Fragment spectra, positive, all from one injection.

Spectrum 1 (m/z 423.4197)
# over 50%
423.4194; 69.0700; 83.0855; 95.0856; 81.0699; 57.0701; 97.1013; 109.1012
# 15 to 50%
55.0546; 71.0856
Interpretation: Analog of FA 22:1; mass difference +84.0939, +C6H12. Ion C28H55O2+, neutral C28H54O2. Reads as C6H12 more (longer chain). Elutes at 10.6 min.
Peaks: 423.4194: C28H55O2+ (precursor); 109.1012: C8H13+; 97.1013: C7H13+; 95.0856: C7H11+; 83.0855: C6H11+; 81.0699: C6H9+; 71.0856: C5H11+; 69.0700: C5H9+; 57.0701: C4H9+; 55.0546: C4H7+

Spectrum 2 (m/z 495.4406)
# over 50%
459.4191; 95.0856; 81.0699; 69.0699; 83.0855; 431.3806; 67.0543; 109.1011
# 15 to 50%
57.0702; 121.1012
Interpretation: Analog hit: MG 24:1 | [M+H]+ | delta +54.0470 | +C4H6. Ion C31H59O4+, neutral C31H58O4. The scaffold is a hypothesis. Elutes at 10.3 min.
Peaks: 109.1011: C8H13+; 95.0856: C7H11+; 83.0855: C6H11+; 81.0699: C6H9+; 69.0699: C5H9+; 67.0543: C5H7+; 57.0702: C4H9+

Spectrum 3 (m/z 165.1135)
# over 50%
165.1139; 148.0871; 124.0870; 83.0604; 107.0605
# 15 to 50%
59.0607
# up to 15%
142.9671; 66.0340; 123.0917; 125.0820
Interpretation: Ion formula C8H13N4+; adduct and structure open. Elutes at 10.6 min.
Peaks: 165.1139: C8H13N4+ (precursor); 148.0871: C8H10N3+; 125.0820: C5H9N4+; 124.0870: C6H10N3+; 123.0917: C7H11N2+; 107.0605: C6H7N2+; 83.0604: C4H7N2+; 66.0340: C4H4N+; 59.0607: C2H7N2+

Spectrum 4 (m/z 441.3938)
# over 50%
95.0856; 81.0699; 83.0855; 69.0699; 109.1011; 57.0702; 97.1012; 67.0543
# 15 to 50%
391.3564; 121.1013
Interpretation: Ion C27H53O4+, likely [M+H]+ of C27H52O4; structure open. Elutes at 10.4 min.
Peaks: 391.3564: C26H47O2+; 109.1011: C8H13+; 97.1012: C7H13+; 95.0856: C7H11+; 83.0855: C6H11+; 81.0699: C6H9+; 69.0699: C5H9+; 67.0543: C5H7+; 57.0702: C4H9+

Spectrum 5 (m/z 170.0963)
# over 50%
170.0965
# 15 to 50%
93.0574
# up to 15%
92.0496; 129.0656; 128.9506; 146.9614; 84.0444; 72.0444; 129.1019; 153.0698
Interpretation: Ion formula C12H12N+; adduct and structure open. Class: Benzene and substituted derivatives. Elutes at 10.4 min.
Peaks: 170.0965: C12H12N+ (precursor); 153.0698: C12H9+; 93.0574: C6H7N+•; 92.0496: C6H6N+

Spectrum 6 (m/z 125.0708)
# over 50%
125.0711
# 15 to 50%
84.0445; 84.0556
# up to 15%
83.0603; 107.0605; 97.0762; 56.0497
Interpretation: Ion formula C6H9N2O+; adduct and structure open. Class: Diazines. Elutes at 10.6 min.
Peaks: 125.0711: C6H9N2O+ (precursor); 107.0605: C6H7N2+; 97.0762: C5H9N2+; 84.0445: C4H6NO+; 83.0603: C4H7N2+; 56.0497: C3H6N+

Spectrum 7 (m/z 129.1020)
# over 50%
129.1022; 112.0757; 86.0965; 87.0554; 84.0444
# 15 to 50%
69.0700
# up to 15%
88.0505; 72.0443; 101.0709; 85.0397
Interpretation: Level 3: related to the [M+H]+ ion of C3 1 N-Acyl Cadaverine, C=CC(=O)NCCCCCN, with -C2H4 (-28.0313 Da). Ion C6H13N2O+, neutral C6H12N2O. The link is tentative. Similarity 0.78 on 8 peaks. Elutes at 10.7 min.
Peaks: 129.1022: C6H13N2O+ (precursor); 112.0757: C6H10NO+; 86.0965: C5H12N+; 84.0444: C4H6NO+; 72.0443: C3H6NO+; 69.0700: C5H9+

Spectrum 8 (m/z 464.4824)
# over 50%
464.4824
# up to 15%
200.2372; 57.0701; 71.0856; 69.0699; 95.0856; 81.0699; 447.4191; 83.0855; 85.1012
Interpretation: Ion C31H62NO+, likely [M+H]+ of C31H61NO; structure open. Elutes at 10.3 min.
Peaks: 464.4824: C31H62NO+ (precursor); 200.2372: C13H30N+; 95.0856: C7H11+; 85.1012: C6H13+; 83.0855: C6H11+; 81.0699: C6H9+; 71.0856: C5H11+; 69.0699: C5H9+; 57.0701: C4H9+
Ranked candidates for C31H61NO [M+H]+: N-dodecyl-N-methyloctadec-9-enamide, CCCCCCCCC=CCCCCCCCC(=O)N(C)CCCCCCCCCCCC: 0.13; CCCCCCC=CCCCCCCCCCC(=O)NCCCCCCCCCCCCC (in silico): 0.11; none of these: 0.76

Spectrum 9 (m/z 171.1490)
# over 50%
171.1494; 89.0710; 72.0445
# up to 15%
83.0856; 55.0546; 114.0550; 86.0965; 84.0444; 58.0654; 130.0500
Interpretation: Ion C9H19N2O+, likely [M+H]+ of C9H18N2O; structure open. Elutes at 10.7 min.
Peaks: 171.1494: C9H19N2O+ (precursor); 89.0710: C3H9N2O+; 86.0965: C5H12N+; 84.0444: C4H6NO+; 83.0856: C6H11+; 72.0445: C3H6NO+; 58.0654: C3H8N+; 55.0546: C4H7+
Ranked candidates for C9H18N2O [M+H]+: 3-Cyclohexyl-1,1-dimethylurea, CN(C)C(=O)NC1CCCCC1: 0.37; none of these: 0.63

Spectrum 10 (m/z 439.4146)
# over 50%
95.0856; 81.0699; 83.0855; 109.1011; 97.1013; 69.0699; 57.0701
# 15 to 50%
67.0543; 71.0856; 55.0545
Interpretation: Ion C28H55O3+, likely [M+H]+ of C28H54O3; structure open. Class: Fatty Acyls. Elutes at 10.4 min.
Peaks: 109.1011: C8H13+; 97.1013: C7H13+; 95.0856: C7H11+; 83.0855: C6H11+; 81.0699: C6H9+; 71.0856: C5H11+; 69.0699: C5H9+; 67.0543: C5H7+; 57.0701: C4H9+; 55.0545: C4H7+

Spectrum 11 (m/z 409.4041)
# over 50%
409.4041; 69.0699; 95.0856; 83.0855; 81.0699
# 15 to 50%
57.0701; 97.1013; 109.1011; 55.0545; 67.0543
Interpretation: Ion C27H53O2+, likely [M+H]+ of C27H52O2; structure open. Elutes at 10.4 min.
Peaks: 409.4041: C27H53O2+ (precursor); 109.1011: C8H13+; 97.1013: C7H13+; 95.0856: C7H11+; 83.0855: C6H11+; 81.0699: C6H9+; 69.0699: C5H9+; 67.0543: C5H7+; 57.0701: C4H9+; 55.0545: C4H7+

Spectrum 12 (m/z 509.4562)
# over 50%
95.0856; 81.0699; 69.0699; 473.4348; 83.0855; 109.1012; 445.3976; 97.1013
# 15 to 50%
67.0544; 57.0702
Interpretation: Ion formula C32H61O4+; adduct and structure open. Class: Fatty Acyls. Elutes at 10.6 min.
Peaks: 473.4348: C32H57O2+; 109.1012: C8H13+; 97.1013: C7H13+; 95.0856: C7H11+; 83.0855: C6H11+; 81.0699: C6H9+; 69.0699: C5H9+; 67.0544: C5H7+; 57.0702: C4H9+

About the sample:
Source given for the study: community of bacterial strains
Mass spectrometer: Q Exactive Plus
Preparation in this study: Strains grown in marine broth 14 days at 25 C, ethyl acetate extraction, C18 SPE cleanup, Hypersil GOLD C18 column, Q Exactive Plus, positive mode data-dependent MS/MS.
Setting: sponge inner cup
Method: Q Exactive Plus, C18, positive mode
Material: bacterial culture ethyl acetate extract
Medium: marine broth
Extract: ethyl acetate
Title: 18 Bacterial Strains Cliona Patera 03092020
